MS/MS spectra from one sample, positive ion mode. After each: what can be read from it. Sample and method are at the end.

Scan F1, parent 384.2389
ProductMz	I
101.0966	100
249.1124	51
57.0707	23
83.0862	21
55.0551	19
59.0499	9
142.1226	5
The ion is C20H34NO6+. Class: Benzene and substituted derivatives. Confidence 1.00. Observed at 31.3 min.
Peaks:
55.0551 C4H7+
57.0707 C4H9+
59.0499 C3H7O+
83.0862 C6H11+
101.0966 C6H13O+

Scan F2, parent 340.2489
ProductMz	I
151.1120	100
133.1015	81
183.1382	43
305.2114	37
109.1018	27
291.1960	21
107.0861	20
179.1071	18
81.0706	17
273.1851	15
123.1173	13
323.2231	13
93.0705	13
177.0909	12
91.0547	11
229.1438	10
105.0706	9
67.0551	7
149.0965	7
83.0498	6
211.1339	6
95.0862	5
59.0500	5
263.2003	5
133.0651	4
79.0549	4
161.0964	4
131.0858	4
The ion is C19H34NO4+. Confidence 1.00. Observed at 31.7 min.
Peaks:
59.0500 C3H7O+
67.0551 C5H7+
79.0549 C6H7+
81.0706 C6H9+
83.0498 C5H7O+
91.0547 C7H7+
93.0705 C7H9+
95.0862 C7H11+
105.0706 C8H9+
107.0861 C8H11+
109.1018 C8H13+
123.1173 C9H15+
131.0858 C10H11+
133.0651 C9H9O+
133.1015 C10H13+
149.0965 C10H13O+
151.1120 C10H15O+
161.0964 C11H13O+
177.0909 C11H13O2+
179.1071 C11H15O2+
183.1382 C11H19O2+
211.1339 C12H19O3+
229.1438 C12H21O4+
263.2003 C17H27O2+
273.1851 C18H25O2+
291.1960 C18H27O3+
305.2114 C19H29O3+
323.2231 C19H31O4+

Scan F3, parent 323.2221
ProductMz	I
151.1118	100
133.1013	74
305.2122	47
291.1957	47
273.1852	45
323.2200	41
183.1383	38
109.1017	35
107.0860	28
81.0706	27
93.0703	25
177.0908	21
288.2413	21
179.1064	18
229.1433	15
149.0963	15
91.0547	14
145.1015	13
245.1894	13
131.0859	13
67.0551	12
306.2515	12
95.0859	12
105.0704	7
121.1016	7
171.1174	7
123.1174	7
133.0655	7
Likely formula C19H30O4 ([M+H]+, ion C19H31O4+). Confidence 0.77. Observed at 31.7 min.
Peaks:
67.0551 C5H7+
81.0706 C6H9+
91.0547 C7H7+
93.0703 C7H9+
95.0859 C7H11+
105.0704 C8H9+
107.0860 C8H11+
109.1017 C8H13+
121.1016 C9H13+
123.1174 C9H15+
131.0859 C10H11+
133.0655 C9H9O+
133.1013 C10H13+
145.1015 C11H13+
149.0963 C10H13O+
151.1118 C10H15O+
171.1174 C13H15+
177.0908 C11H13O2+
179.1064 C11H15O2+
183.1383 C11H19O2+
229.1433 C12H21O4+
273.1852 C18H25O2+
291.1957 C18H27O3+
305.2122 C19H29O3+
323.2200 C19H31O4+ precursor

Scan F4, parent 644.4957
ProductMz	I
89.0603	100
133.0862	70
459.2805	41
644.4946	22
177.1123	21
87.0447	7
Likely formula C32H66O11 ([M+NH4]+, ion C32H70NO11+). Class: Organooxygen compounds. Confidence 0.90. Observed at 31.8 min.
Chance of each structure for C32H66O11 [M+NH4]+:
0.37 CCCCCCCCCCCCOCCOCCOCCOCCOCCOCCOCCOCCOCCOCCO
0.06 CC(C)CC(C)CC(CC(C)C)OCCOCCOCCOCCOCCOCCOCCOCCOCCOCCO
0.04 CCCCCCCCCCC(C)OCCOCCOCCOCCOCCOCCOCCOCCOCCOCCO (in silico)
0.53 not listed
Peaks:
87.0447 C4H7O2+
89.0603 C4H9O2+
133.0862 C6H13O3+
177.1123 C8H17O4+
459.2805 C20H43O11+
644.4946 C32H70NO11+ precursor

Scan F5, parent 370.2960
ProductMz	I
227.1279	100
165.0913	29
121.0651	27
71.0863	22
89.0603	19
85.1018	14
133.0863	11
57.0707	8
Likely formula C21H36O4 ([M+NH4]+, ion C21H40NO4+). Class: Phenol ethers. Confidence 0.97. Observed at 32.0 min.
Chance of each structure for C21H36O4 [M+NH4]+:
0.29 CCCCCCC(C)(C)c1ccc(OCCOCCOCCO)cc1
0.71 not listed
Peaks:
57.0707 C4H9+
71.0863 C5H11+
85.1018 C6H13+
121.0651 C8H9O+
165.0913 C10H13O2+
227.1279 C12H19O4+

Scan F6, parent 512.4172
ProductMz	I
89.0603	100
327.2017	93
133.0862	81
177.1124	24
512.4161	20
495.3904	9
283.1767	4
Likely formula C26H54O8 ([M+NH4]+, ion C26H58NO8+). Class: Organooxygen compounds. Confidence 0.96. Observed at 32.1 min.
Chance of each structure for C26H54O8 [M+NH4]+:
0.30 Dodecylheptaglycol, CCCCCCCCCCCCOCCOCCOCCOCCOCCOCCOCCO
0.05 CCCCCCCCCCC(C)OCCOCCOCCOCCOCCOCCOCCO (in silico)
0.65 not listed
Peaks:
89.0603 C4H9O2+
133.0862 C6H13O3+
177.1124 C8H17O4+
327.2017 C14H31O8+
495.3904 C26H55O8+
512.4161 C26H58NO8+ precursor

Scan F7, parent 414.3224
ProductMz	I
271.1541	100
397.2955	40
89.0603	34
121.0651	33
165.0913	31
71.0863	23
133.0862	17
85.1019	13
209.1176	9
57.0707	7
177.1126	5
The ion is C23H44NO5+. Confidence 1.00. Observed at 32.1 min.
Peaks:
57.0707 C4H9+
71.0863 C5H11+
85.1019 C6H13+
121.0651 C8H9O+
165.0913 C10H13O2+
209.1176 C12H17O3+
271.1541 C14H23O5+
397.2955 C23H41O5+

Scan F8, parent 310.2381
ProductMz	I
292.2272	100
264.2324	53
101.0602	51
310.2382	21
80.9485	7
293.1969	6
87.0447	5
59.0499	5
The ion is C18H32NO3+. Confidence 0.96. Observed at 32.2 min.
Peaks:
59.0499 C3H7O+
87.0447 C4H7O2+
101.0602 C5H9O2+
264.2324 C17H30NO+
292.2272 C18H30NO2+
310.2382 C18H32NO3+ precursor

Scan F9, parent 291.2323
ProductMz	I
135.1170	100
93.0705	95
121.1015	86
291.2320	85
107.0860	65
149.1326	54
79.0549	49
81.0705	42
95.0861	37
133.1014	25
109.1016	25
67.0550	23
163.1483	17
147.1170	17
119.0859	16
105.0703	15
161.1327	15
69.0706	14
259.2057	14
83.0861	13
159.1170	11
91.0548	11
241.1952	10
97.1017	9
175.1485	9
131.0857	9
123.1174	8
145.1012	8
The ion is C19H31O2+. Class: Fatty Acyls. Confidence 1.00. Observed at 32.3 min.
Peaks:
67.0550 C5H7+
69.0706 C5H9+
79.0549 C6H7+
81.0705 C6H9+
83.0861 C6H11+
91.0548 C7H7+
93.0705 C7H9+
95.0861 C7H11+
97.1017 C7H13+
105.0703 C8H9+
107.0860 C8H11+
109.1016 C8H13+
119.0859 C9H11+
121.1015 C9H13+
123.1174 C9H15+
131.0857 C10H11+
133.1014 C10H13+
135.1170 C10H15+
145.1012 C11H13+
147.1170 C11H15+
149.1326 C11H17+
159.1170 C12H15+
161.1327 C12H17+
163.1483 C12H19+
175.1485 C13H19+
241.1952 C18H25+
259.2057 C18H27O+
291.2320 C19H31O2+ precursor

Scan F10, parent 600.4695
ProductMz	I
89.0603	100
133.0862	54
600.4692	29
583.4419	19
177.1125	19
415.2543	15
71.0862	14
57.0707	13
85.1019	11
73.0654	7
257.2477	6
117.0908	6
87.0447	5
Neutral formula C30H62O10 ([M+NH4]+); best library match Polidocanol, SMILES CCCCCCCCCCCCOCCOCCOCCOCCOCCOCCOCCOCCOCCO. Chain, branch and double-bond positions are not determined. Observed at 32.6 min.
Peaks:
57.0707 C4H9+
71.0862 C5H11+
73.0654 C4H9O+
85.1019 C6H13+
89.0603 C4H9O2+
117.0908 C6H13O2+
133.0862 C6H13O3+
177.1125 C8H17O4+
257.2477 C16H33O2+
583.4419 C30H63O10+
600.4692 C30H66NO10+ precursor

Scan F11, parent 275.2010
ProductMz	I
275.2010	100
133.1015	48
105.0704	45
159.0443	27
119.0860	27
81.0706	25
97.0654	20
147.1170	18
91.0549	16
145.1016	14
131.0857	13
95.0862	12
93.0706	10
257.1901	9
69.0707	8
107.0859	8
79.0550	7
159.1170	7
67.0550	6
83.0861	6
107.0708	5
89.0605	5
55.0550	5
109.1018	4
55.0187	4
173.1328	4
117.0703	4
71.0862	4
The ion is C18H27O2+. Class: Fatty Acyls. Confidence 1.00. Observed at 33.5 min.
Peaks:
55.0187 C3H3O+
55.0550 C4H7+
67.0550 C5H7+
69.0707 C5H9+
71.0862 C5H11+
79.0550 C6H7+
81.0706 C6H9+
83.0861 C6H11+
91.0549 C7H7+
93.0706 C7H9+
95.0862 C7H11+
97.0654 C6H9O+
105.0704 C8H9+
107.0859 C8H11+
109.1018 C8H13+
117.0703 C9H9+
119.0860 C9H11+
131.0857 C10H11+
133.1015 C10H13+
145.1016 C11H13+
147.1170 C11H15+
159.1170 C12H15+
173.1328 C13H17+
257.1901 C18H25O+
275.2010 C18H27O2+ precursor

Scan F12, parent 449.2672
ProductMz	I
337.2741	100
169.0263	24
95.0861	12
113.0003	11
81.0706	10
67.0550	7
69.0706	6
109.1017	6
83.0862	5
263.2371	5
Likely formula C22H41O7P ([M+H]+, ion C22H42O7P+). Class: Glycerophospholipids. Confidence 0.95. Observed at 33.6 min.
Chance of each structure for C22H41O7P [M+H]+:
0.44 CCCCCC=CCC=CCCCCCCCC(=O)OCC(O)COP(=O)(O)OC
0.05 CCCCCC=CCC=CCCCCCCCC(=O)OC(CO)COP(=O)(O)OC (in silico)
0.51 not listed
Peaks:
67.0550 C5H7+
69.0706 C5H9+
81.0706 C6H9+
83.0862 C6H11+
95.0861 C7H11+
109.1017 C8H13+
113.0003 CH6O4P+
169.0263 C4H10O5P+
263.2371 C18H31O+
337.2741 C21H37O3+

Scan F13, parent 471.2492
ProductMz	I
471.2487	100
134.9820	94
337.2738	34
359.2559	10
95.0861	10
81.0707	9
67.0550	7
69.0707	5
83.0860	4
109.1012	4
Likely formula C22H41O7P ([M+Na]+, ion C22H41NaO7P+). Class: Glycerophospholipids. Confidence 0.92. Observed at 33.7 min.
Chance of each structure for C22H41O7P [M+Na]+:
0.43 CCCCCC=CCC=CCCCCCCCC(=O)OCC(O)COP(=O)(O)OC
0.06 CCCCCC=CCC=CCCCCCCCC(=O)OC(CO)COP(=O)(O)OC (in silico)
0.51 not listed
Peaks:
67.0550 C5H7+
69.0707 C5H9+
81.0707 C6H9+
83.0860 C6H11+
95.0861 C7H11+
109.1012 C8H13+
134.9820 CH5NaO4P+
337.2738 C21H37O3+
359.2559 C21H36NaO3+
471.2487 C22H41NaO7P+ precursor

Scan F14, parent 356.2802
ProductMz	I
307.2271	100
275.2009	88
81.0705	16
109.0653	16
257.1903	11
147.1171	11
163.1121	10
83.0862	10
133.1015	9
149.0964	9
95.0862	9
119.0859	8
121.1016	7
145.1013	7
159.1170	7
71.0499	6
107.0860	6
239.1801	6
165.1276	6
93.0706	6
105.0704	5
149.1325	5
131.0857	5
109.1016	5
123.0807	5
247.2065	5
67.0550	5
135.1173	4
Likely formula C20H34O4 ([M+NH4]+, ion C20H38NO4+). Confidence 0.92. Observed at 34.1 min.
Peaks:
67.0550 C5H7+
71.0499 C4H7O+
81.0705 C6H9+
83.0862 C6H11+
93.0706 C7H9+
95.0862 C7H11+
105.0704 C8H9+
107.0860 C8H11+
109.0653 C7H9O+
109.1016 C8H13+
119.0859 C9H11+
121.1016 C9H13+
123.0807 C8H11O+
131.0857 C10H11+
133.1015 C10H13+
135.1173 C10H15+
145.1013 C11H13+
147.1171 C11H15+
149.0964 C10H13O+
149.1325 C11H17+
159.1170 C12H15+
163.1121 C11H15O+
165.1276 C11H17O+
239.1801 C18H23+
247.2065 C17H27O+
257.1903 C18H25O+
275.2009 C18H27O2+
307.2271 C19H31O3+

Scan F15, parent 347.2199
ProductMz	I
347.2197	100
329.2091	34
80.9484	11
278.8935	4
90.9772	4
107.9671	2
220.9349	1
Likely formula C19H32O4 ([M+Na]+, ion C19H32NaO4+). This ion alone may not settle the call. Confidence 0.92. Observed at 34.6 min.
Peaks:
329.2091 C19H30NaO3+
347.2197 C19H32NaO4+ precursor

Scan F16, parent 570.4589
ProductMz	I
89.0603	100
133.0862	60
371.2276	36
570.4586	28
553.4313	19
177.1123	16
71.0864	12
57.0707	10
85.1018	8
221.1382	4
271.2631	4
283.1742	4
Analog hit: Polidocanol | CCCCCCCCCCCCOCCOCCOCCOCCOCCOCCOCCOCCOCCO | [M+NH4]+ | delta -30.0106 | -CH2O. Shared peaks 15, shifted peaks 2. Formula C29H60O9, [M+NH4]+. The link is tentative. Observed at 34.9 min.
Peaks:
57.0707 C4H9+
71.0864 C5H11+
85.1018 C6H13+
89.0603 C4H9O2+
133.0862 C6H13O3+
177.1123 C8H17O4+
221.1382 C10H21O5+
271.2631 C17H35O2+
553.4313 C29H61O9+
570.4586 C29H64NO9+ precursor

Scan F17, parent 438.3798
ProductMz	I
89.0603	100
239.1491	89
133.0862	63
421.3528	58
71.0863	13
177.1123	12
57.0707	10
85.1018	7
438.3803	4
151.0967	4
Likely formula C23H48O6 ([M+NH4]+, ion C23H52NO6+). Class: Organooxygen compounds. Confidence 0.99. Observed at 35.3 min.
Chance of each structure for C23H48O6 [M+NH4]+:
0.30 2-[2-[2-[2-(2-tridecoxyethoxy)ethoxy]ethoxy]ethoxy]ethanol, CCCCCCCCCCCCCOCCOCCOCCOCCOCCO
0.70 not listed
Peaks:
57.0707 C4H9+
71.0863 C5H11+
85.1018 C6H13+
151.0967 C6H15O4+
239.1491 C10H23O6+
421.3528 C23H49O6+
438.3803 C23H52NO6+ precursor

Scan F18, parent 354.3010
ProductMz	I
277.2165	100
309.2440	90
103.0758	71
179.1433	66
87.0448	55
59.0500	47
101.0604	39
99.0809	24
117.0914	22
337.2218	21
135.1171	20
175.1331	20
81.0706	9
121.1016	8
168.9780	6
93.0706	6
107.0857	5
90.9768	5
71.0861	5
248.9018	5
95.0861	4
The ion is C21H40NO3+. Confidence 0.91. Observed at 35.4 min.
Peaks:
59.0500 C3H7O+
71.0861 C5H11+
81.0706 C6H9+
87.0448 C4H7O2+
93.0706 C7H9+
95.0861 C7H11+
99.0809 C6H11O+
101.0604 C5H9O2+
103.0758 C5H11O2+
107.0857 C8H11+
117.0914 C6H13O2+
121.1016 C9H13+
135.1171 C10H15+
175.1331 C9H19O3+
179.1433 C12H19O+
277.2165 C18H29O2+

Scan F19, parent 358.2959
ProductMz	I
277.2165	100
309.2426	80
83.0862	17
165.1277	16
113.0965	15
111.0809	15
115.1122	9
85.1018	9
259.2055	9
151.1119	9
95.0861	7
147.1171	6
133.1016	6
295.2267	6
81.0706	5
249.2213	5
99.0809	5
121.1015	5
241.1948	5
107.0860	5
The ion is C20H40NO4+. Confidence 0.96. Observed at 35.7 min.
Peaks:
81.0706 C6H9+
83.0862 C6H11+
85.1018 C6H13+
95.0861 C7H11+
99.0809 C6H11O+
107.0860 C8H11+
111.0809 C7H11O+
113.0965 C7H13O+
115.1122 C7H15O+
121.1015 C9H13+
133.1016 C10H13+
147.1171 C11H15+
151.1119 C10H15O+
165.1277 C11H17O+
241.1948 C18H25+
249.2213 C17H29O+
259.2055 C18H27O+
277.2165 C18H29O2+
295.2267 C18H31O3+
309.2426 C19H33O3+

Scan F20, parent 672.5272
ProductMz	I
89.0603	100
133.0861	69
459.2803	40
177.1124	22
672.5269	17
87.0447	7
Likely formula C34H70O11 ([M+NH4]+, ion C34H74NO11+). Class: Organooxygen compounds. Confidence 0.93. Observed at 36.0 min.
Chance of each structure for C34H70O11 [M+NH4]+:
0.28 CCCCCCCCCCCCCCOCCOCCOCCOCCOCCOCCOCCOCCOCCOCCO
0.05 CCCCCCCCCCCCC(C)OCCOCCOCCOCCOCCOCCOCCOCCOCCOCCO (in silico)
0.67 not listed
Peaks:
87.0447 C4H7O2+
89.0603 C4H9O2+
133.0861 C6H13O3+
177.1124 C8H17O4+
459.2803 C20H43O11+
672.5269 C34H74NO11+ precursor

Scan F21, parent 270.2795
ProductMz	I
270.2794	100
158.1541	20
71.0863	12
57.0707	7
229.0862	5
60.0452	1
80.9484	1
Likely formula C17H35NO ([M+H]+, ion C17H36NO+). Confidence 0.96. Observed at 37.3 min.
Chance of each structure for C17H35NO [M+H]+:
0.28 N,N-bis(2-ethylhexyl)formamide, CCCCC(CC)CN(C=O)CC(CC)CCCC
0.06 N,N-dioctylformamide, CCCCCCCCN(C=O)CCCCCCCC
0.04 N-octylnonanamide, CCCCCCCCNC(=O)CCCCCCCC
0.62 not listed
Peaks:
57.0707 C4H9+
60.0452 C2H6NO+
71.0863 C5H11+
158.1541 C9H20NO+
270.2794 C17H36NO+ precursor

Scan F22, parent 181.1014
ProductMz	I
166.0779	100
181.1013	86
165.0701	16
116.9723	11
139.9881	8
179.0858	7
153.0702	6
The ion is C14H13+. Confidence 1.00. Observed at 40.4 min.
Peaks:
153.0702 C12H9+
165.0701 C13H9+
166.0779 C13H10+•
181.1013 C14H13+ precursor

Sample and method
Species: Piper methysticum
MS platform: Q Exactive
Run details: material: leaf; strain: Honokane
Project: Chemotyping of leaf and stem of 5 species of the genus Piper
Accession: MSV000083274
